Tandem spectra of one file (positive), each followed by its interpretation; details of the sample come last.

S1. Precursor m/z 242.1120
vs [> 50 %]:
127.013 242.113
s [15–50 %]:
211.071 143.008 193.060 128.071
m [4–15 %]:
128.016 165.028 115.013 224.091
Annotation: Unassigned. Observed at 2.4 min.

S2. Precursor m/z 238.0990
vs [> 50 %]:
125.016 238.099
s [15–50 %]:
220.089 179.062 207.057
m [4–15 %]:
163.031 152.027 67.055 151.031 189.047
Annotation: [M+H]+, C13H16ClNO, CNC1(c2ccccc2Cl)CCCCC1=O, Ketamine [level 2]. Observed at 0.9 min.
Peak assignments: 238.099 = C13H17ClNO+ (precursor); 220.089 = C13H15ClN+; 207.057 = C12H12ClO+; 189.047 = C12H10Cl+; 179.062 = C11H12Cl+; 163.031 = C10H8Cl+; 152.027 = C8H7ClN+; 151.031 = C9H8Cl+; 125.016 = C7H6Cl+ chlorobenzyl; 67.055 = C5H7+

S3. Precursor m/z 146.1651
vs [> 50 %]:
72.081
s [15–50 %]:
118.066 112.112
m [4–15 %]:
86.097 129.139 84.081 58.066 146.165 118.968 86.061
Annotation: [M+H]+ of C7H19N3: spermidine, NCCCCNCCCN. Confidence 0.94. Observed at 0.9 min.
Chance of each structure for C7H19N3 [M+H]+: 94% spermidine, NCCCCNCCCN; 6% not listed
Peak assignments: 146.165 = C7H20N3+ (precursor); 129.139 = C7H17N2+; 86.097 = C5H12N+; 72.081 = C4H10N+ (piece *CCCCN); 58.066 = C3H8N+

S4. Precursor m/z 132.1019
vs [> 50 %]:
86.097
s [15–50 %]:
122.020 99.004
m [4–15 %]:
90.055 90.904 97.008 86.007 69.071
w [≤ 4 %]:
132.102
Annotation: Likely formula C6H13NO2 ([M+H]+, ion C6H14NO2+). Class: Carboxylic acids and derivatives. Confidence 0.99. Observed at 1.1 min.
Chance of each structure for C6H13NO2 [M+H]+: 25% Leucine, CC(C)CC(N)C(=O)O; 13% Isoleucine, CCC(C)C(N)C(=O)O; 3% Norleucine, CCCCC(N)C(=O)O; 59% not listed
Peak assignments: 132.102 = C6H14NO2+ (precursor); 90.055 = C3H8NO2+; 86.097 = C5H12N+; 69.071 = C5H9+

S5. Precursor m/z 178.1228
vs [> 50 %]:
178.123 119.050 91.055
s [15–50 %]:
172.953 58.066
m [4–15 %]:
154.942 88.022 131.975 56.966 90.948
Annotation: The ion is C11H16NO+. Confidence 0.99. Observed at 2.0 min.
Chance of each structure for C11H16NO [M]+: 28% (2-formylphenyl)methyl-trimethylazanium, C[N+](C)(C)Cc1ccccc1C=O; 22% (3-formylphenyl)methyl-trimethylazanium, C[N+](C)(C)Cc1cccc(C=O)c1; 10% trimethyl(phenacyl)azanium, C[N+](C)(C)CC(=O)c1ccccc1; 40% not listed
Peak assignments: 178.123 = C11H16NO+ (precursor); 119.050 = C8H7O+; 91.055 = C7H7+; 58.066 = C3H8N+

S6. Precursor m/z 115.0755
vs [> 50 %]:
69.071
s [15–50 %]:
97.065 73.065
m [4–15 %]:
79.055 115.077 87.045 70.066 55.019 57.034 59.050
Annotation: Likely formula C6H10O2 ([M+H]+, ion C6H11O2+). Confidence 0.97. Observed at 1.4 min.
Peak assignments: 115.077 = C6H11O2+ (precursor); 97.065 = C6H9O+; 87.045 = C4H7O2+; 79.055 = C6H7+; 73.065 = C4H9O+; 69.071 = C5H9+; 59.050 = C3H7O+; 57.034 = C3H5O+; 55.019 = C3H3O+

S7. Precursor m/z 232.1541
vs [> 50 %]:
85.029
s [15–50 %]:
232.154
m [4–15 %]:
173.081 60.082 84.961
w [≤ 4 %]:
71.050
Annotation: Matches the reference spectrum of CAR 4:0: C11H22NO4, ion [M]+. Branching and the place of the chain on the backbone are not determined. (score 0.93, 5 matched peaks). Observed at 1.2 min.
Peak assignments: 232.154 = C11H22NO4+ (precursor); 173.081 = C8H13O4+; 85.029 = C4H5O2+; 71.050 = C4H7O+; 60.082 = C3H10N+

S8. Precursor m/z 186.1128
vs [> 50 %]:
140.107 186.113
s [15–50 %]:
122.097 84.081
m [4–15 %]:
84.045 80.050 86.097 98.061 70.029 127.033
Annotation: The ion is C9H16NO3+. Confidence 1.00. Observed at 2.3 min.
Peak assignments: 186.113 = C9H16NO3+ (precursor); 140.107 = C8H14NO+; 122.097 = C8H12N+; 98.061 = C5H8NO+; 86.097 = C5H12N+; 84.081 = C5H10N+; 84.045 = C4H6NO+; 80.050 = C5H6N+; 70.029 = C3H4NO+

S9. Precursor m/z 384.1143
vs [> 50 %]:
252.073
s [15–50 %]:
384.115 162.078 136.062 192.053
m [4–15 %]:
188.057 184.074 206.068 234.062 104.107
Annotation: Putatively S-N6-succinyladenosine (C14H17N5O8, [M+H]+): O=C(O)CC(Nc1ncnc2c1ncn2C1OC(CO)C(O)C1O)C(=O)O. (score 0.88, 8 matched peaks). Observed at 1.0 min.
Peak assignments: 384.115 = C14H18N5O8+ (precursor); 192.053 = C7H6N5O2+; 188.057 = C8H6N5O+; 136.062 = C5H6N5+ protonated adenine

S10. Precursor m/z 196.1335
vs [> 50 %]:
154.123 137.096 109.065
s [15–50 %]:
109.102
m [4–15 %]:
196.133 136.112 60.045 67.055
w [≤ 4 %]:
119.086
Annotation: The ion is C11H18NO2+. Confidence 1.00. Observed at 2.4 min.
Peak assignments: 196.133 = C11H18NO2+ (precursor); 154.123 = C9H16NO+; 137.096 = C9H13O+; 136.112 = C9H14N+; 109.102 = C8H13+; 109.065 = C7H9O+; 67.055 = C5H7+; 60.045 = C2H6NO+

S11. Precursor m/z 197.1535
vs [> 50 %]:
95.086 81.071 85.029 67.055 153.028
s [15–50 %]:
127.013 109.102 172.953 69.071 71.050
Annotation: The ion is C12H21O2+. Confidence 0.94. Observed at 1.1 min.
Peak assignments: 109.102 = C8H13+; 95.086 = C7H11+; 85.029 = C4H5O2+; 81.071 = C6H9+; 71.050 = C4H7O+; 69.071 = C5H9+; 67.055 = C5H7+

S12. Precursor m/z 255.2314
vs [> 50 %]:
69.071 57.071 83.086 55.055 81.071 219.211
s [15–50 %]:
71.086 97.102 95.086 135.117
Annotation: The ion is C16H31O2+. Confidence 1.00. Observed at 1.3 min.
Peak assignments: 219.211 = C16H27+; 135.117 = C10H15+; 97.102 = C7H13+; 95.086 = C7H11+; 83.086 = C6H11+; 81.071 = C6H9+; 71.086 = C5H11+; 69.071 = C5H9+; 57.071 = C4H9+; 55.055 = C4H7+

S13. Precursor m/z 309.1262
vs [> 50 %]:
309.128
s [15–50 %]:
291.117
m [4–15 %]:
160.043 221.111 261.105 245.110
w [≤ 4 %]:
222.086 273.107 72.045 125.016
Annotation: The ion is C15H21N2O3S+. Confidence 0.90. Observed at 2.3 min.
Peak assignments: 309.128 = C15H21N2O3S+ (precursor); 291.117 = C15H19N2O2S+; 273.107 = C15H17N2OS+; 261.105 = C14H17N2OS+; 221.111 = C12H17N2S+; 160.043 = C6H10NO2S+; 72.045 = C3H6NO+

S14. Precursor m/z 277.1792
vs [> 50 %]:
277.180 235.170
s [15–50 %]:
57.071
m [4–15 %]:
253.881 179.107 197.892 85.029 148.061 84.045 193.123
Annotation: The ion is C17H25O3+. Confidence 0.98. Observed at 1.0 min.
Peak assignments: 277.180 = C17H25O3+ (precursor); 235.170 = C15H23O2+; 193.123 = C12H17O2+; 179.107 = C11H15O2+; 85.029 = C4H5O2+; 57.071 = C4H9+

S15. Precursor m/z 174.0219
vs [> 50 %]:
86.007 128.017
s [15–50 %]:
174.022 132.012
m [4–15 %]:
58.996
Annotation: The ion is C6H8NO3S+. Confidence 1.00. Observed at 1.3 min.
Peak assignments: 174.022 = C6H8NO3S+ (precursor); 132.012 = C4H6NO2S+; 128.017 = C5H6NOS+; 86.007 = C3H4NS+; 58.996 = C2H3S+

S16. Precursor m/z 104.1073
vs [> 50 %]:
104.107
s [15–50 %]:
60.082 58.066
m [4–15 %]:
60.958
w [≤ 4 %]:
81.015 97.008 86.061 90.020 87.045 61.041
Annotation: The ion is C5H14NO+. Confidence 0.98. Observed at 1.5 min.
Peak assignments: 104.107 = C5H14NO+ (precursor); 60.082 = C3H10N+; 58.066 = C3H8N+

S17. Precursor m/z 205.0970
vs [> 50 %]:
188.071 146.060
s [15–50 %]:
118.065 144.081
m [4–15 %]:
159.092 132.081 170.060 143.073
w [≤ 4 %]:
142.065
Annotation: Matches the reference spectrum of Tryptophan. Formula C11H12N2O2, ion [M+H]+, structure NC(Cc1c[nH]c2ccccc12)C(=O)O. Alternative with the same formula: O=C(O)CNCc1c[nH]c2ccccc12. Observed at 1.0 min.
Peak assignments: 188.071 = C11H10NO2+; 170.060 = C11H8NO+; 159.092 = C10H11N2+; 146.060 = C9H8NO+; 144.081 = C10H10N+; 142.065 = C10H8N+; 132.081 = C9H10N+; 118.065 = C8H8N+

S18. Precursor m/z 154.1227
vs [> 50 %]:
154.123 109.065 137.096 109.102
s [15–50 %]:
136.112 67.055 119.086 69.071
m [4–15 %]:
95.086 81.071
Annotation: The ion is C9H16NO+. Confidence 0.99. Observed at 2.4 min.
Peak assignments: 154.123 = C9H16NO+ (precursor); 137.096 = C9H13O+; 136.112 = C9H14N+; 119.086 = C9H11+; 109.102 = C8H13+; 109.065 = C7H9O+; 95.086 = C7H11+; 81.071 = C6H9+; 69.071 = C5H9+; 67.055 = C5H7+

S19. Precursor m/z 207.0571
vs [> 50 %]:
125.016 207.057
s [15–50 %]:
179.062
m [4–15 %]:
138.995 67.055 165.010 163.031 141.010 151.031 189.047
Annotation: The ion is C12H12ClO+. May be an in-source fragment. Confidence 0.99. Observed at 2.2 min.
Peak assignments: 207.057 = C12H12ClO+ (precursor); 189.047 = C12H10Cl+; 179.062 = C11H12Cl+; 165.010 = C9H6ClO+; 163.031 = C10H8Cl+; 151.031 = C9H8Cl+; 141.010 = C7H6ClO+; 138.995 = C7H4ClO+; 125.016 = C7H6Cl+; 67.055 = C5H7+

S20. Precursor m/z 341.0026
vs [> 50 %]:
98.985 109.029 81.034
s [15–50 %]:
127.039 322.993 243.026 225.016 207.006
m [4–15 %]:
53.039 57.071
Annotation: Likely formula C6H14O12P2 ([M+H]+, ion C6H15O12P2+). Class: Organooxygen compounds. Confidence 1.00. Observed at 1.0 min.
Chance of each structure for C6H14O12P2 [M+H]+: 16% 1,6-di-O-phosphono-fructose, O=C(COP(=O)(O)O)C(O)C(O)C(O)COP(=O)(O)O; 14% Fosfructose, O=P(O)(O)OCC1OC(O)(COP(=O)(O)O)C(O)C1O; 9% 1D-Myo-inositol 1,3-bisphosphate, O=P(O)(O)OC1C(O)C(O)C(O)C(OP(=O)(O)O)C1O; 7% Glucose-1,6-diphosphate, O=P(O)(O)OCC1OC(OP(=O)(O)O)C(O)C(O)C1O; 4% O=P(O)(O)OCC1OC(O)C(OP(=O)(O)O)C(O)C1O (in silico); 50% not listed
Peak assignments: 322.993 = C6H13O11P2+; 243.026 = C6H12O8P+; 127.039 = C6H7O3+; 109.029 = C6H5O2+; 98.985 = H4O4P+; 81.034 = C5H5O+; 57.071 = C4H9+; 53.039 = C4H5+

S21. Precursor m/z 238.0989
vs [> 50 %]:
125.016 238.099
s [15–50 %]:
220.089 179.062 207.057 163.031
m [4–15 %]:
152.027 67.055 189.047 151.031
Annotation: [M+H]+, C13H16ClNO, CNC1(c2ccccc2Cl)CCCCC1=O, Ketamine [level 2] Regioisomers cannot be ruled out by MS2. Observed at 1.3 min.
Peak assignments: 238.099 = C13H17ClNO+ (precursor); 220.089 = C13H15ClN+; 207.057 = C12H12ClO+; 189.047 = C12H10Cl+; 179.062 = C11H12Cl+; 163.031 = C10H8Cl+; 152.027 = C8H7ClN+; 151.031 = C9H8Cl+; 125.016 = C7H6Cl+ chlorobenzyl; 67.055 = C5H7+

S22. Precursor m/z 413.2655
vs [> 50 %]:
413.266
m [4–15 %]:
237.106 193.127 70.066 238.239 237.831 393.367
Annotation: No annotation. Observed at 1.6 min.

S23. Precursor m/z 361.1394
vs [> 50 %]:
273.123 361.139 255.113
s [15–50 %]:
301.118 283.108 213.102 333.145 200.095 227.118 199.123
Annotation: Likely formula C18H20N2O6 ([M+H]+, ion C18H21N2O6+). Confidence 0.94. Observed at 2.3 min.
Chance of each structure for C18H20N2O6 [M+H]+: 9% CC1=C(CCC(=O)O)C(=Cc2[nH]c(C=O)c(C)c2CCC(=O)O)NC1=O (in silico); 3% Cc1c(-c2[nH]c(C=O)c(CCC(=O)O)c2C)[nH]c(C=O)c1CCC(=O)O (in silico); 3% Cc1c(C=O)[nH]c(-c2[nH]c(C=O)c(C)c2CCC(=O)O)c1CCC(=O)O (in silico); 85% not listed
Peak assignments: 361.139 = C18H21N2O6+ (precursor); 333.145 = C17H21N2O5+; 301.118 = C16H17N2O4+; 283.108 = C16H15N2O3+; 273.123 = C15H17N2O3+; 255.113 = C15H15N2O2+; 227.118 = C14H15N2O+; 213.102 = C13H13N2O+; 200.095 = C12H12N2O+•; 199.123 = C13H15N2+

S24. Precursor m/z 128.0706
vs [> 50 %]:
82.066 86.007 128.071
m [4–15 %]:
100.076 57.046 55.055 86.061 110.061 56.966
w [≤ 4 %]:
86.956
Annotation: The ion is C6H10NO2+. Confidence 1.00. Observed at 1.6 min.
Peak assignments: 128.071 = C6H10NO2+ (precursor); 110.061 = C6H8NO+; 100.076 = C5H10NO+; 86.061 = C4H8NO+; 82.066 = C5H8N+; 55.055 = C4H7+

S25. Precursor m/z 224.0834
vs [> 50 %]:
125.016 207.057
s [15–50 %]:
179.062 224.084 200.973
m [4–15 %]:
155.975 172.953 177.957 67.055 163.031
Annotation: The ion is C12H15ClNO+. Class: Benzene and substituted derivatives. Confidence 1.00. Observed at 1.2 min.
Peak assignments: 224.084 = C12H15ClNO+ (precursor); 207.057 = C12H12ClO+; 179.062 = C11H12Cl+; 163.031 = C10H8Cl+; 125.016 = C7H6Cl+; 67.055 = C5H7+

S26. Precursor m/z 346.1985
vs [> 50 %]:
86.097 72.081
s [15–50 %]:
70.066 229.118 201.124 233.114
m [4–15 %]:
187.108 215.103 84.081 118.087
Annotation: Likely formula C15H27N3O6 ([M+H]+, ion C15H28N3O6+). Confidence 0.96. Observed at 2.2 min.
Chance of each structure for C15H27N3O6 [M+H]+: 48% Ile-Asp-Val, CCC(C)C(N)C(=O)NC(CC(=O)O)C(=O)NC(C(=O)O)C(C)C; 17% Leu-Asp-Val, CC(C)CC(N)C(=O)NC(CC(=O)O)C(=O)NC(C(=O)O)C(C)C; 35% not listed
Peak assignments: 233.114 = C9H17N2O5+; 229.118 = C10H17N2O4+; 215.103 = C9H15N2O4+; 201.124 = C9H17N2O3+; 187.108 = C8H15N2O3+; 118.087 = C5H12NO2+; 86.097 = C5H12N+; 84.081 = C5H10N+; 72.081 = C4H10N+; 70.066 = C4H8N+

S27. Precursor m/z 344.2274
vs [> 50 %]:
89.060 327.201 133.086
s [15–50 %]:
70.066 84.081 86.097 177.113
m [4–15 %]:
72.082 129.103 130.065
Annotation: The ion is C14H34NO8+. Confidence 1.00. Observed at 2.2 min.
Peak assignments: 327.201 = C14H31O8+; 177.113 = C8H17O4+; 133.086 = C6H13O3+; 89.060 = C4H9O2+

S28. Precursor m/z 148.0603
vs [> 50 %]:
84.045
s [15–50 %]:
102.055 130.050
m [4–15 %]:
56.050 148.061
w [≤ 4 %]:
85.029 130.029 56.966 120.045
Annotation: [M+H]+ of glutamic acid (C5H9NO4); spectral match. NC(CCC(=O)O)C(=O)O. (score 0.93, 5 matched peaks). Observed at 0.9 min.
Peak assignments: 148.061 = C5H10NO4+ (precursor); 130.050 = C5H8NO3+; 102.055 = C4H8NO2+; 85.029 = C4H5O2+; 84.045 = C4H6NO+; 56.050 = C3H6N+

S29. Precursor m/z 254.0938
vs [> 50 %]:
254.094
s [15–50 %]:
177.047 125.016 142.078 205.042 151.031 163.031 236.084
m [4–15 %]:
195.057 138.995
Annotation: Likely formula C13H16ClNO2 ([M+H]+, ion C13H17ClNO2+). Confidence 0.95. Observed at 1.0 min.
Chance of each structure for C13H16ClNO2 [M+H]+: 29% Cyclohexanone, 2-(2-chlorophenyl)-6-hydroxy-2-(methylamino), CNC1(c2ccccc2Cl)CCCC(O)C1=O; 18% CNC1(c2ccccc2Cl)CCC(O)CC1=O; 13% 4-Hydroxyketamine, CNC1(c2ccccc2Cl)CC(O)CCC1=O; 40% not listed
Peak assignments: 254.094 = C13H17ClNO2+ (precursor); 236.084 = C13H15ClNO+; 205.042 = C12H10ClO+; 195.057 = C11H12ClO+; 177.047 = C11H10Cl+; 163.031 = C10H8Cl+; 151.031 = C9H8Cl+; 142.078 = C11H10+•; 138.995 = C7H4ClO+; 125.016 = C7H6Cl+

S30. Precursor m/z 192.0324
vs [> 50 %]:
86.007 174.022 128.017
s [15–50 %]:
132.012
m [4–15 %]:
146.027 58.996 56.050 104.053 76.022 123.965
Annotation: Likely formula C6H9NO4S ([M+H]+, ion C6H10NO4S+). Confidence 0.87. Observed at 1.1 min.
Chance of each structure for C6H9NO4S [M+H]+: 11% 2-(carboxymethyl)-1,3-thiazolidine-4-carboxylic acid, O=C(O)CC1NC(C(=O)O)CS1; 6% 2-(2-oxopropanoylamino)-3-sulfanylpropanoic acid, CC(=O)C(=O)NC(CS)C(=O)O (in silico); 4% 2-methyl-1,3-thiazolidine-2,4-dicarboxylic acid, CC1(C(=O)O)NC(C(=O)O)CS1; 79% not listed
Peak assignments: 174.022 = C6H8NO3S+; 146.027 = C5H8NO2S+; 132.012 = C4H6NO2S+; 128.017 = C5H6NOS+; 104.053 = C4H10NS+; 86.007 = C3H4NS+; 76.022 = C2H6NS+; 58.996 = C2H3S+; 56.050 = C3H6N+

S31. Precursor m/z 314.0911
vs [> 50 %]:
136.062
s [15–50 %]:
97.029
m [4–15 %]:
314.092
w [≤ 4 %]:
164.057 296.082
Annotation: [M+H]+, C11H15N5O4S, CS(=O)CC1OC(n2cnc3c(N)ncnc32)C(O)C1O, 5'-Deoxy-5'-(methylsulfinyl)adenosine [level 2]. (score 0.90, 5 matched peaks). Observed at 1.6 min.
Peak assignments: 314.092 = C11H16N5O4S+ (precursor); 164.057 = C6H6N5O+; 97.029 = C5H5O2+

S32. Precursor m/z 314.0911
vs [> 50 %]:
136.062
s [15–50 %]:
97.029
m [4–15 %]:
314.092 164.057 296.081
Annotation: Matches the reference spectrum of 5'-Deoxy-5'-(methylsulfinyl)adenosine. Formula C11H15N5O4S, ion [M+H]+, structure CS(=O)CC1OC(n2cnc3c(N)ncnc32)C(O)C1O. Stereochemistry is not determined. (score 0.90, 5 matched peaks). Observed at 1.1 min.
Peak assignments: 314.092 = C11H16N5O4S+ (precursor); 164.057 = C6H6N5O+; 97.029 = C5H5O2+

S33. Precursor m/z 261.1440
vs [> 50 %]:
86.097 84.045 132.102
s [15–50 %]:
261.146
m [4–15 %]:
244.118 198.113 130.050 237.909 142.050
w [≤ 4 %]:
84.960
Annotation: [M+H]+ of gamma-Glutamylleucine (C11H20N2O5); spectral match. CC(C)CC(N=C(O)CCC(N)C(=O)O)C(=O)O Stereochemistry is not determined. Observed at 1.8 min.
Peak assignments: 261.146 = C11H21N2O5+ (precursor); 244.118 = C11H18NO5+; 198.113 = C10H16NO3+; 142.050 = C6H8NO3+; 132.102 = C6H14NO2+; 130.050 = C5H8NO3+; 86.097 = C5H12N+; 84.045 = C4H6NO+

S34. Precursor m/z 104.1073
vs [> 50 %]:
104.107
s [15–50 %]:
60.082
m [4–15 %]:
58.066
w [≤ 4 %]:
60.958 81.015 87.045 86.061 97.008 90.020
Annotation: The ion is C5H14NO+. Confidence 0.98. Observed at 1.0 min.
Peak assignments: 104.107 = C5H14NO+ (precursor); 60.082 = C3H10N+; 58.066 = C3H8N+

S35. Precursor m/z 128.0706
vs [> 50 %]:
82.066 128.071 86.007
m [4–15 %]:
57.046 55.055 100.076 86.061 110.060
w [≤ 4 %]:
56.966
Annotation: The ion is C6H10NO2+. Confidence 1.00. Observed at 1.1 min.
Peak assignments: 128.071 = C6H10NO2+ (precursor); 110.060 = C6H8NO+; 100.076 = C5H10NO+; 86.061 = C4H8NO+; 82.066 = C5H8N+; 55.055 = C4H7+

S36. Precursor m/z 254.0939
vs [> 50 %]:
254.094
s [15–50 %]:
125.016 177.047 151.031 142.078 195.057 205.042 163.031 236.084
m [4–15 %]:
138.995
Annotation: Likely formula C13H16ClNO2 ([M+H]+, ion C13H17ClNO2+). Confidence 0.99. Observed at 1.4 min.
Chance of each structure for C13H16ClNO2 [M+H]+: 35% Cyclohexanone, 2-(2-chlorophenyl)-6-hydroxy-2-(methylamino), CNC1(c2ccccc2Cl)CCCC(O)C1=O; 12% 4-Hydroxyketamine, CNC1(c2ccccc2Cl)CC(O)CCC1=O; 11% CNC1(c2ccccc2Cl)CCC(O)CC1=O; 42% not listed
Peak assignments: 254.094 = C13H17ClNO2+ (precursor); 236.084 = C13H15ClNO+; 205.042 = C12H10ClO+; 195.057 = C11H12ClO+; 177.047 = C11H10Cl+; 163.031 = C10H8Cl+; 151.031 = C9H8Cl+; 142.078 = C11H10+•; 138.995 = C7H4ClO+; 125.016 = C7H6Cl+

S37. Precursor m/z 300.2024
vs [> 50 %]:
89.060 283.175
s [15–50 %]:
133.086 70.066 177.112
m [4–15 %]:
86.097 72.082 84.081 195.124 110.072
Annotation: The ion is C12H30NO7+. Confidence 1.00. Observed at 2.2 min.
Peak assignments: 283.175 = C12H27O7+; 195.124 = C8H19O5+; 133.086 = C6H13O3+; 89.060 = C4H9O2+

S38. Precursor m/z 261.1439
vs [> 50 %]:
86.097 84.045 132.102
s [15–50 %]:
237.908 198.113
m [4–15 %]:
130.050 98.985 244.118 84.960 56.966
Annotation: Tentative: gamma-Glutamylleucine (C11H20N2O5, [M+H]+), CC(C)CC(N=C(O)CCC(N)C(=O)O)C(=O)O, or a close isomer. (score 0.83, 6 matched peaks). Observed at 1.3 min.
Peak assignments: 198.113 = C10H16NO3+; 132.102 = C6H14NO2+; 130.050 = C5H8NO3+; 86.097 = C5H12N+; 84.045 = C4H6NO+

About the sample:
Species: Mus musculus
Acquired on: Q Exactive Plus
Sample metadata: material: lung tissue; extract: methanol-water then dichloromethane-methanol; treatment: influenza A virus infection; latitude and longitude as deposited: 35.19 N, 97.44 W; health: influenza; method: C8 reverse phase, positive polarity, ddMS2, Q Exactive Plus
Title: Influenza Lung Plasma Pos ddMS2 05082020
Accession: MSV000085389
